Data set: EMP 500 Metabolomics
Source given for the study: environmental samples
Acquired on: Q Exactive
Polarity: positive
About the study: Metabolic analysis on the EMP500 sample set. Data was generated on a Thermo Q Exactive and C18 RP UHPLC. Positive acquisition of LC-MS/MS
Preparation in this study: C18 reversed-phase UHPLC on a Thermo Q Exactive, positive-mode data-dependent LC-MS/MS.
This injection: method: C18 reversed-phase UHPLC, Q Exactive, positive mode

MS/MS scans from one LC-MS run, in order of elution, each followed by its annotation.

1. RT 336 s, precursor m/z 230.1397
230.141	999	C12H16N5+ precursor
190.098	34
189.114	256	C10H13N4+ (C2H3N lost)
184.889	124
172.088	17	C10H10N3+ (C2H6N2 lost)
162.998	58
149.071	116
148.087	289	C8H10N3+ (C4H6N2 lost)
107.061	64	C6H7N2+
104.009	16
90.977	27
68.915	16
58.066	18	C3H8N+
ID: The ion is C12H16N5+. (p = 0.94)

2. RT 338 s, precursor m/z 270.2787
270.279	999	C17H36NO+ precursor
208.246	29
137.896	30
85.101	46	C6H13+
74.997	29
72.103	29
71.086	92	C5H11+
57.070	174	C4H9+
51.049	20
ID: The ion is C17H36NO+. (p = 1.00)

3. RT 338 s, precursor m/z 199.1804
199.181	324	C11H23N2O+ precursor
170.178	49
158.155	41	C9H20NO+ (C2H3N lost)
141.139	53	C8H17N2+ (C3H6O lost)
141.065	24
128.951	41
112.957	30
111.117	26
100.076	283	C5H10NO+ (C6H13N lost)
99.081	25
89.985	25
83.086	59	C6H11+
74.097	999	C4H12N+
72.045	40	C3H6NO+
69.070	57	C5H9+
67.055	24
55.055	29
ID: Ion C11H23N2O+, likely [M+H]+ of C11H22N2O; structure open. (p = 0.94).
Possible structures for C11H22N2O [M+H]+ (probability): 20% 3-cyclohexyl-1,1-diethylurea, CCN(CC)C(=O)NC1CCCCC1; 80% other

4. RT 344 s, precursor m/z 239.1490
195.123	73	C8H19O5+ (C2H4O lost)
133.086	352	C6H13O3+
126.872	45
89.060	999	C4H9O2+
80.948	52
73.029	220	C3H5O2+
57.071	51	C4H9+
ID: The ion is C10H23O6+. Class: Organooxygen compounds. (p = 0.99)

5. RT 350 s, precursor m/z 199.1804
199.180	345	C11H23N2O+ precursor
170.178	121
158.154	110	C9H20NO+ (C2H3N lost)
141.139	89	C8H17N2+ (C3H6O lost)
139.087	35
100.076	335	C5H10NO+ (C6H13N lost)
98.060	42	C5H8NO+
90.977	42
83.086	33
74.097	999	C4H12N+
60.045	22
ID: Ion C11H23N2O+, likely [M+H]+ of C11H22N2O; structure open. (p = 0.85).
Possible structures for C11H22N2O [M+H]+ (probability): 36% 3-cyclohexyl-1,1-diethylurea, CCN(CC)C(=O)NC1CCCCC1; 64% other

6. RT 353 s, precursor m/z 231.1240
231.124	999	C12H15N4O+ precursor
190.097	86	C10H12N3O+ (C2H3N lost)
189.114	115	C10H13N4+ (C2H2O lost)
184.888	15
172.086	11	C10H10N3+ (C2H5NO lost)
150.066	111	C7H8N3O+ (C5H7N lost)
149.071	120	C8H9N2O+ (C4H6N2 lost)
148.087	139	C8H10N3+ (C4H5NO lost)
147.092	11	C9H11N2+ (C3H4N2O lost)
126.055	9
125.071	15	C6H9N2O+
124.086	17	C6H10N3+
107.060	92	C6H7N2+
84.044	6	C4H6NO+
83.060	38	C4H7N2+
82.065	48	C5H8N+
67.946	7
54.081	6
ID: The ion is C12H15N4O+. (p = 1.00)

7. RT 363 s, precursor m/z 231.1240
231.124	999	C12H15N4O+ precursor
214.099	9	C12H12N3O+ (NH3 lost)
213.115	13
190.097	74	C10H12N3O+ (C2H3N lost)
189.114	78	C10H13N4+ (C2H2O lost)
173.070	11	C10H9N2O+ (C2H6N2 lost)
163.037	8
160.914	7
150.066	170	C7H8N3O+ (C5H7N lost)
149.071	91	C8H9N2O+ (C4H6N2 lost)
148.087	123	C8H10N3+ (C4H5NO lost)
147.091	9	C9H11N2+ (C3H4N2O lost)
125.071	12	C6H9N2O+
124.087	11	C6H10N3+
107.060	123	C6H7N2+
90.996	8
84.044	10	C4H6NO+
83.060	63	C4H7N2+
82.065	35	C5H8N+
66.034	9	C4H4N+
ID: The ion is C12H15N4O+. (p = 1.00)

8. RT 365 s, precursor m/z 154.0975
154.097	904	C7H12N3O+ precursor
137.071	30
136.087	31
126.066	999	C5H8N3O+ (C2H4 lost)
114.091	32
113.107	27
113.071	28
112.087	64	C5H10N3+ (C2H2O lost)
112.076	28
112.050	83	C4H6N3O+ (C3H6 lost)
111.067	21
111.056	23
110.071	24
110.060	22
96.044	27
95.085	23
95.061	51	C5H7N2+ (C2H5NO lost)
70.065	73	C4H8N+ (C3H4N2O lost)
59.061	27
ID: Ion C7H12N3O+, likely [M+H]+ of C7H11N3O; structure open. (p = 0.84).
Possible structures for C7H11N3O [M+H]+ (probability): 22% N-Acetylhistamine, CC(=O)NCCc1c[nH]cn1; 78% other

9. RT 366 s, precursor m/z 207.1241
207.125	219	C10H15N4O+ precursor
166.116	41
166.098	248	C8H12N3O+ (C2H3N lost)
165.114	999	C8H13N4+ (C2H2O lost)
149.071	181	C8H9N2O+ (C2H6N2 lost)
148.087	224	C8H10N3+ (C2H5NO lost)
125.071	47	C6H9N2O+ (C4H6N2 lost)
124.087	229	C6H10N3+ (C4H5NO lost)
84.045	43	C4H6NO+
83.061	150	C4H7N2+
73.065	44	C4H9O+
ID: The ion is C10H15N4O+. (p = 0.95)

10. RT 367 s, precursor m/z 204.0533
163.086	32
163.046	20
162.103	27
162.043	999	C6H9KN3+ (C2H2O lost)
144.065	28
139.027	210	C4H8KN2O+ (C4H3N lost)
138.055	112
126.055	45
121.076	27
121.016	48	C4H6KN2+ (C4H5NO lost)
ID: The ion is C8H11KN3O+. This ion alone may not settle the call. (p = 0.97)

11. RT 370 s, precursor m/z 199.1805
199.181	320	C11H23N2O+ precursor
184.204	33
170.178	222
158.154	129	C9H20NO+ (C2H3N lost)
149.823	29
141.139	138	C8H17N2+ (C3H6O lost)
139.087	114
100.076	270	C5H10NO+ (C6H13N lost)
98.061	32
74.097	999	C4H12N+
72.045	46	C3H6NO+
63.024	25
ID: Ion C11H23N2O+, likely [M+H]+ of C11H22N2O; structure open. (p = 0.85).
Possible structures for C11H22N2O [M+H]+ (probability): 36% 3-cyclohexyl-1,1-diethylurea, CCN(CC)C(=O)NC1CCCCC1; 64% other

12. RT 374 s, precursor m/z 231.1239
231.124	999	C12H15N4O+ precursor
221.279	11
190.098	41	C10H12N3O+ (C2H3N lost)
189.114	41	C10H13N4+ (C2H2O lost)
150.066	201	C7H8N3O+ (C5H7N lost)
149.071	66	C8H9N2O+ (C4H6N2 lost)
148.087	150	C8H10N3+ (C4H5NO lost)
134.066	10
126.056	11
125.071	43	C6H9N2O+
124.087	16	C6H10N3+
122.965	14
107.060	132	C6H7N2+
84.044	11	C4H6NO+
83.060	83	C4H7N2+
82.065	82	C5H8N+
ID: Ion C12H15N4O+, likely [M+H]+ of C12H14N4O; structure open. (p = 0.87)

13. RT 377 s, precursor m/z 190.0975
190.097	999	C10H12N3O+ precursor
167.963	70
150.103	67
150.066	80	C7H8N3O+ (C3H4 lost)
150.055	94
149.082	92
149.071	55	C8H9N2O+ (C2H3N lost)
148.086	56	C8H10N3+ (C2H2O lost)
138.959	57
125.071	446	C6H9N2O+ (C4H3N lost)
123.973	372
122.965	106
121.957	47
120.949	48
119.154	41
107.060	520	C6H7N2+ (C4H5NO lost)
84.045	236	C4H6NO+
73.058	33
66.034	90	C4H4N+
ID: Ion C10H12N3O+, likely [M+H]+ of C10H11N3O; structure open. (p = 0.91).
Possible structures for C10H11N3O [M+H]+ (probability): 20% Cc1cc(C)n2c(=O)cc(C)nc2n1 (in silico); 80% other

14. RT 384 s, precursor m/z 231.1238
231.124	999	C12H15N4O+ precursor
190.097	18	C10H12N3O+ (C2H3N lost)
189.113	43	C10H13N4+ (C2H2O lost)
173.070	10
167.962	57
165.963	77
150.066	175	C7H8N3O+ (C5H7N lost)
149.071	80	C8H9N2O+ (C4H6N2 lost)
148.087	132	C8H10N3+ (C4H5NO lost)
145.981	9
126.055	9
125.071	40	C6H9N2O+
123.972	41
122.965	10
121.973	81
120.965	18
118.949	15
116.951	9
107.060	141	C6H7N2+
105.095	7
84.045	10	C4H6NO+
83.060	74	C4H7N2+
82.065	53	C5H8N+
66.034	9	C4H4N+
ID: Ion C12H15N4O+, likely [M+H]+ of C12H14N4O; structure open. (p = 0.95).
Possible structures for C12H14N4O [M+H]+ (probability): 6% Cc1cc(-n2c(C)nc(C)cc2=O)nc(C)n1 (in silico); 4% Cc1cc(N2N=C(C3CC3)CC2=O)nc(C)n1; 90% other

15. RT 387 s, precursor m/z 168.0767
168.077	762	C7H10N3O2+ precursor
151.070	44
150.066	999	C7H8N3O+ (H2O lost)
127.061	64
127.050	39
126.066	246	C5H8N3O+ (C2H2O lost)
126.055	36
125.082	146
125.072	22
117.959	27
109.076	28
104.952	24
85.040	32
59.061	49	C2H7N2+
ID: Ion C7H10N3O2+, likely [M+H]+ of C7H9N3O2; structure open. (p = 0.97).
Possible structures for C7H9N3O2 [M+H]+ (probability): 6% N-(6-methoxypyrimidin-4-yl)acetamide, COc1cc(NC(C)=O)ncn1; 4% CC(=O)c1c(N)nc(C)[nH]c1=O (in silico); 3% N-(2-methyl-6-oxo-1H-pyrimidin-4-yl)acetamide, CC(=O)Nc1cc(=O)[nH]c(C)n1 (in silico); 87% other

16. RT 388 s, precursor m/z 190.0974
190.097	999	C10H12N3O+ precursor
167.962	23
165.963	18
150.055	22
149.071	28	C8H9N2O+ (C2H3N lost)
148.087	91	C8H10N3+ (C2H2O lost)
139.967	16
130.025	16
125.071	400	C6H9N2O+ (C4H3N lost)
123.972	215
122.964	74
121.973	107
121.965	22
120.965	78
120.949	28
119.958	21
118.949	26
117.914	14
107.060	518	C6H7N2+ (C4H5NO lost)
84.045	240	C4H6NO+
66.034	107	C4H4N+
ID: Ion C10H12N3O+, likely [M+H]+ of C10H11N3O; structure open. (p = 0.92).
Possible structures for C10H11N3O [M+H]+ (probability): 20% Cc1cc(C)n2c(=O)cc(C)nc2n1 (in silico); 80% other

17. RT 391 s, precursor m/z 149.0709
149.071	999	C8H9N2O+ precursor
123.964	39
107.061	47	C6H7N2+ (C2H2O lost)
91.984	37
68.050	76	C4H6N+ (C4H3NO lost)
ID: Ion C8H9N2O+, likely [M+H]+ of C8H8N2O; structure open. (p = 0.91).
Possible structures for C8H8N2O [M+H]+ (probability): 23% 1-pyrrol-1-yl-2H-pyrrol-3-one, O=C1C=CN(n2cccc2)C1; 4% 2-(2,4-dimethyl-1,3-oxazol-5-yl)prop-2-enenitrile, C=C(C#N)c1oc(C)nc1C; 73% other

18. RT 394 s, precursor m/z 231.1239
231.124	999	C12H15N4O+ precursor
214.098	10	C12H12N3O+ (NH3 lost)
193.098	9
190.098	51	C10H12N3O+ (C2H3N lost)
189.114	39	C10H13N4+ (C2H2O lost)
172.088	12	C10H10N3+ (C2H5NO lost)
167.962	17
165.963	47
150.066	171	C7H8N3O+ (C5H7N lost)
149.071	58	C8H9N2O+ (C4H6N2 lost)
148.087	133	C8H10N3+ (C4H5NO lost)
126.055	16
125.071	20	C6H9N2O+
124.087	9	C6H10N3+
123.973	29
121.973	48
120.949	12
118.949	13
107.061	144	C6H7N2+
84.045	11	C4H6NO+
83.061	65	C4H7N2+
82.065	44	C5H8N+
68.053	8
51.951	6
ID: Ion C12H15N4O+, likely [M+H]+ of C12H14N4O; structure open. (p = 0.95).
Possible structures for C12H14N4O [M+H]+ (probability): 6% Cc1cc(-n2c(C)nc(C)cc2=O)nc(C)n1 (in silico); 4% Cc1cc(N2N=C(C3CC3)CC2=O)nc(C)n1; 90% other

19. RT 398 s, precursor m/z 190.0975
190.097	999	C10H12N3O+ precursor
173.083	19
150.066	20
150.055	53
149.082	27
149.071	59	C8H9N2O+ (C2H3N lost)
148.087	141	C8H10N3+ (C2H2O lost)
138.960	29
136.960	18
130.024	18
125.071	557	C6H9N2O+ (C4H3N lost)
123.972	208
122.964	73
121.972	76
121.957	22
120.965	31
120.949	35
118.949	20
107.060	563	C6H7N2+ (C4H5NO lost)
84.045	257	C4H6NO+
66.034	99	C4H4N+
ID: Ion C10H12N3O+, likely [M+H]+ of C10H11N3O; structure open. (p = 0.92).
Possible structures for C10H11N3O [M+H]+ (probability): 20% Cc1cc(C)n2c(=O)cc(C)nc2n1 (in silico); 80% other

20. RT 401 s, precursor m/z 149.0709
149.071	999	C8H9N2O+ precursor
126.055	30
122.072	27
121.076	36	C7H9N2+ (CO lost)
108.056	39
105.070	30
80.050	34	C5H6N+ (C3H3NO lost)
75.063	22
68.050	125	C4H6N+ (C4H3NO lost)
ID: The ion is C8H9N2O+. (p = 0.99)
